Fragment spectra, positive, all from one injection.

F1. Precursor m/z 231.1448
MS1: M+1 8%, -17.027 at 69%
55.0540	131	C4H7+
73.9651	60
90.0545	271	C3H8NO2+
100.0753	169	C5H10NO+
112.0753	274	C6H10NO+
116.8665	58
160.0602	59
171.1124	219	C8H15N2O2+
172.0963	999	C8H14NO3+
188.2159	56
221.1241	53
231.1445	357	C9H19N4O3+ (precursor)
Assignment: Ion C9H19N4O3+, likely [M+H]+ of C9H18N4O3; structure open. It comes off at 350 s. Collision energy 35.
Candidates for C9H18N4O3 [M+H]+, with the chance of each: COC(=O)CNC(=O)CCCCN=C(N)N (in silico), p=9%; NC(N)=NCCCCC(=O)NCCC(=O)O (in silico), p=8%; something else, p=83%

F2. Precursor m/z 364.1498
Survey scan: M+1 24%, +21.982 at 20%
86.0597	804	C4H8NO+
114.0545	526	C5H8NO2+
120.0803	999	C8H10N+
132.0653	189	C5H10NO3+
142.0495	280	C6H8NO3+
166.0854	187	C9H12NO2+
189.0864	660	C7H13N2O4+
190.9338	104
199.0692	107
346.1381	277	C17H20N3O5+
364.1490	159	C17H22N3O6+ (precursor)
Assignment: Ion C17H22N3O6+, likely [M+H]+ of C17H21N3O6; structure open. It comes off at 353 s. Collision energy 35.
Candidates for C17H21N3O6 [M+H]+, with the chance of each: O=CN1CC(O)CC1C(=O)NCC(=O)NC(Cc1ccccc1)C(=O)O (in silico), p=19%; something else, p=81%

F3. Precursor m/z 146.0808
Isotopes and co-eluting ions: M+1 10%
55.0540	95	C4H7+
58.0648	108	C3H8N+
62.9288	71
68.0492	561	C4H6N+
84.0805	51	C5H10N+
86.0597	999	C4H8NO+
87.0630	153
121.9657	62
146.0806	173	C6H12NO3+ (precursor)
Assignment: Ion C6H12NO3+, likely [M+H]+ of C6H11NO3; structure open. It comes off at 354 s. Collision energy 35.
Candidates for C6H11NO3 [M+H]+, with the chance of each: COC(=O)C1CC(O)CN1, p=43%; something else, p=57%

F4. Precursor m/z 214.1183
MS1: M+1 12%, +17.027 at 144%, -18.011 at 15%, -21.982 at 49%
57.0696	120	C4H9+
69.0038	101
69.0758	89
70.0648	999	C4H8N+
196.1074	677	C9H14N3O2+
214.1178	165	C9H16N3O3+ (precursor)
Assignment: Composition C9H16N3O3+; not identified further. It comes off at 350 s. Collision energy 35.

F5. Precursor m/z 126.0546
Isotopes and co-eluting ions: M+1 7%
53.0383	71	C4H5+
54.0335	35	C3H4N+
55.0176	18	C3H3O+
55.0540	24	C4H7+
56.0492	53	C3H6N+
57.0332	17	C3H5O+
68.9969	19	C3HO2+
70.0648	30	C4H8N+
71.0124	62	C3H3O2+
80.0492	20	C5H6N+
81.0332	59	C5H5O+
98.0596	19	C5H8NO+
108.0440	27	C6H6NO+
126.0545	999	C6H8NO2+ (precursor)
Assignment: Composition C6H8NO2+; not identified further. It comes off at 345 s. Collision energy 35.

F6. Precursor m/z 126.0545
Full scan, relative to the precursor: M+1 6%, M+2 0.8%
53.0383	88	C4H5+
54.0335	34	C3H4N+
55.0540	29	C4H7+
56.0492	69	C3H6N+
57.0332	20	C3H5O+
68.9968	32	C3HO2+
70.0648	35	C4H8N+
71.0124	62	C3H3O2+
80.0491	36	C5H6N+
81.0331	59	C5H5O+
98.0597	22	C5H8NO+
108.0440	18	C6H6NO+
109.0281	32	C6H5O2+
126.0545	999	C6H8NO2+ (precursor)
Assignment: Composition C6H8NO2+; not identified further. May be an in-source fragment. It comes off at 355 s. Collision energy 35.

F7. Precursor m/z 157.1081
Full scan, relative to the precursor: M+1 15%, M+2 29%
54.9565	38
60.0554	41
70.0648	999	C4H8N+
98.0596	61	C5H8NO+
112.0864	165	C5H10N3+
Assignment: Composition C6H13N4O+; not identified further. It comes off at 350 s. Collision energy 35.
Candidates, with the chance of each: Arginine, NC(N)=NCCCC(N)C(=O)O as [M+H-H2O]+, p=30%; 1-carbamimidoylpyrrolidine-2-carboxamide, N=C(N)N1CCCC1C(N)=O as [M+H]+, p=8%; 2-(2-oxopiperidin-3-yl)guanidine, NC(N)=NC1CCCNC1=O as [M+H]+, p=6%; 3-amino-2-oxopiperidine-1-carboximidamide, N=C(N)N1CCCC(N)C1=O as [M+H]+, p=5%; something else, p=51%

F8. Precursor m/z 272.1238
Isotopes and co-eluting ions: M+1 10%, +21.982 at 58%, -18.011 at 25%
70.0648	999	C4H8N+
72.0805	48	C4H10N+
98.0597	92	C5H8NO+
114.1022	32
126.0546	49	C6H8NO2+
127.0862	59	C6H11N2O+
155.0812	66	C7H11N2O2+
183.0759	100	C8H11N2O3+
187.1072	105	C8H15N2O3+
Assignment: Ion C11H18N3O5+, likely [M+H]+ of C11H17N3O5; structure open. It comes off at 354 s. Collision energy 35.
Candidates for C11H17N3O5 [M+H]+, with the chance of each: CC(NC(=O)C1CCCN1C(=O)CNC=O)C(=O)O (in silico), p=15%; CC(NC(=O)CNC(=O)C1CCCN1C=O)C(=O)O (in silico), p=5%; something else, p=80%

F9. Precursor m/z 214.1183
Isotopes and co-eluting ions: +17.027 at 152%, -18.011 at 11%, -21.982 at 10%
56.0493	34
70.0648	999	C4H8N+
74.0597	67	C3H8NO+
109.1414	34
112.0773	30
112.0865	125	C5H10N3+
117.9883	37
119.0129	37
168.1129	55	C8H14N3O+
188.1468	36
196.1075	524	C9H14N3O2+
214.1179	96	C9H16N3O3+ (precursor)
Assignment: Composition C9H16N3O3+; not identified further. It comes off at 346 s. Collision energy 35.

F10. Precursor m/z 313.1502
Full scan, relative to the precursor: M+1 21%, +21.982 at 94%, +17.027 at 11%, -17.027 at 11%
68.0732	47
69.0039	54
70.0648	999	C4H8N+
86.0961	161	C5H12N+
87.0550	63	C3H7N2O+
98.0598	85	C5H8NO+
110.0595	57	C6H8NO+
115.0862	596	C5H11N2O+
117.9769	48	C2NO5+
127.0862	193	C6H11N2O+
237.2607	57
Assignment: Ion C13H21N4O5+, likely [M+H]+ of C13H20N4O5; structure open. It comes off at 350 s. Collision energy 35.

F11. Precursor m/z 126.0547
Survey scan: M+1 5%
53.0383	70	C4H5+
54.0336	29	C3H4N+
55.0539	31	C4H7+
56.0492	65	C3H6N+
57.0332	23	C3H5O+
68.9968	23	C3HO2+
70.0649	21	C4H8N+
71.0124	42	C3H3O2+
80.0491	47	C5H6N+
81.0331	38	C5H5O+
98.0595	14	C5H8NO+
108.0439	27	C6H6NO+
109.0279	29	C6H5O2+
126.0545	999	C6H8NO2+ (precursor)
Assignment: Composition C6H8NO2+; not identified further. May be an in-source fragment. It comes off at 352 s. Collision energy 35.

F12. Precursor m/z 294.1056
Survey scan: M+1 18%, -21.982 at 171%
61.9983	66
64.9176	68
73.9733	63
114.0730	71
143.8621	73
178.0486	65	C9H8NO3+
223.0682	539	C8H12N2NaO4+
241.7700	67
294.1054	999	C11H17N3NaO5+ (precursor)
Assignment: Ion C11H17N3NaO5+, likely [M+Na]+ of C11H17N3O5; structure open. Another ion of the same compound would help confirm this. It comes off at 356 s. Collision energy 35.

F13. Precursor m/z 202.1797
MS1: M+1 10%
57.0696	78	C4H9+
62.0597	358	C2H8NO+
71.0681	43
74.9122	40
81.0695	64	C6H9+
84.0803	93	C5H10N+ tetrahydropyridinium (piperidine type)
85.0364	42
85.0644	109	C5H9O+
91.8625	38
102.0909	827	C5H12NO+
151.8695	44
202.1796	999	C11H24NO2+ (precursor)
Assignment: Neutral formula C11H23NO2 ([M+H]+); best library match 4-Hydroxy-1-(2-hydroxyethyl)-2,2,6,6-tetramethylpiperidine, SMILES CC1(C)CC(O)CC(C)(C)N1CCO. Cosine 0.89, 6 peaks. It comes off at 353 s. Collision energy 35.

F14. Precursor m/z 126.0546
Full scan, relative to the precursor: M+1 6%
53.0383	86	C4H5+
54.0336	30	C3H4N+
55.0540	19	C4H7+
56.0493	57	C3H6N+
57.0333	24	C3H5O+
68.9968	20	C3HO2+
70.0648	38	C4H8N+
71.0125	70	C3H3O2+
80.0491	31	C5H6N+
81.0332	72	C5H5O+
98.0597	30	C5H8NO+
108.0441	27	C6H6NO+
109.0282	22	C6H5O2+
126.0546	999	C6H8NO2+ (precursor)
Assignment: Composition C6H8NO2+; not identified further. May be an in-source fragment. It comes off at 349 s. Collision energy 35.

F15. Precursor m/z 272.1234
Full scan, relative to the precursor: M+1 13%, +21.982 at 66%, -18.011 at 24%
70.0648	999	C4H8N+
98.0597	133	C5H8NO+
126.0544	58	C6H8NO2+
155.0811	74	C7H11N2O2+
183.0758	92	C8H11N2O3+
187.1073	86	C8H15N2O3+
Assignment: Ion C11H18N3O5+, likely [M+H]+ of C11H17N3O5; structure open. Class: Carboxylic acids and derivatives. It comes off at 351 s. Collision energy 35.
Candidates for C11H17N3O5 [M+H]+, with the chance of each: CC(NC(=O)C1CCCN1C(=O)CNC=O)C(=O)O (in silico), p=15%; CC(NC(=O)CNC(=O)C1CCCN1C=O)C(=O)O (in silico), p=5%; something else, p=80%

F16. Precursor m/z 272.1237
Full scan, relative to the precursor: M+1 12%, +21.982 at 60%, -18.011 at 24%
70.0648	999	C4H8N+
81.8765	56
98.0596	494	C5H8NO+
109.0013	52
126.0545	191	C6H8NO2+
155.0807	132	C7H11N2O2+
157.0452	60
183.0759	189	C8H11N2O3+
206.8016	58
216.9362	52
254.1128	134	C11H16N3O4+
Assignment: Ion C11H18N3O5+, likely [M+H]+ of C11H17N3O5; structure open. Class: Carboxylic acids and derivatives. It comes off at 348 s. Collision energy 35.
Candidates for C11H17N3O5 [M+H]+, with the chance of each: CC(NC(=O)C1CCCN1C=O)C(=O)NCC(=O)O (in silico), p=21%; something else, p=79%

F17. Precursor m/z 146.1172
55.0540	320	C4H7+
58.0649	78	C3H8N+
59.0489	60	C3H7O+
62.9288	31
68.0492	585	C4H6N+
83.0488	31
84.0804	109	C5H10N+
86.0597	999	C4H8NO+
87.0631	48
101.0593	196	C5H9O2+
128.1066	37
146.1171	179	C7H16NO2+ (precursor)
Assignment: Composition C7H16NO2+; not identified further. It comes off at 346 s. Collision energy 35.

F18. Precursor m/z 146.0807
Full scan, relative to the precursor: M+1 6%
55.0541	175	C4H7+
58.0650	84	C3H8N+
68.0493	615	C4H6N+
84.0807	60	C5H10N+
86.0598	999	C4H8NO+
87.0633	50
100.0754	33
101.0595	96	C5H9O2+
128.1068	37
146.0810	205	C6H12NO3+ (precursor)
Assignment: Ion C6H12NO3+, likely [M+H]+ of C6H11NO3; structure open. It comes off at 351 s. Collision energy 35.
Candidates for C6H11NO3 [M+H]+, with the chance of each: COC(=O)C1CC(O)CN1, p=43%; something else, p=57%

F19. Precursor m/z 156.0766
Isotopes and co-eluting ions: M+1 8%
58.0649	77	C3H8N+
69.0331	135	C4H5O+
84.0805	31
86.0597	999	C4H8NO+
111.0548	119	C5H7N2O+
111.0912	39
128.0813	677	C5H10N3O+
156.0763	135	C6H10N3O2+ (precursor)
Assignment: Composition C6H10N3O2+; not identified further. It comes off at 347 s. Collision energy 35.

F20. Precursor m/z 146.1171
55.0539	144	C4H7+
58.0648	67	C3H8N+
62.9288	32
68.0491	653	C4H6N+
84.0804	82	C5H10N+
86.0596	999	C4H8NO+
87.0630	54
100.0752	38
101.0593	87	C5H9O2+
128.0700	33
146.1170	109	C7H16NO2+ (precursor)
Assignment: Composition C7H16NO2+; not identified further. It comes off at 352 s. Collision energy 35.

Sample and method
Species: Homo sapiens
Mass spectrometer: Obitrap ID-X Tribrid
Time: 790 days post-mortem
Clinical group: deceased body donor
Decomposition stage: Skeletonised
Material: tibial bone
Method: HILIC, positive ESI, metabolomics
Study: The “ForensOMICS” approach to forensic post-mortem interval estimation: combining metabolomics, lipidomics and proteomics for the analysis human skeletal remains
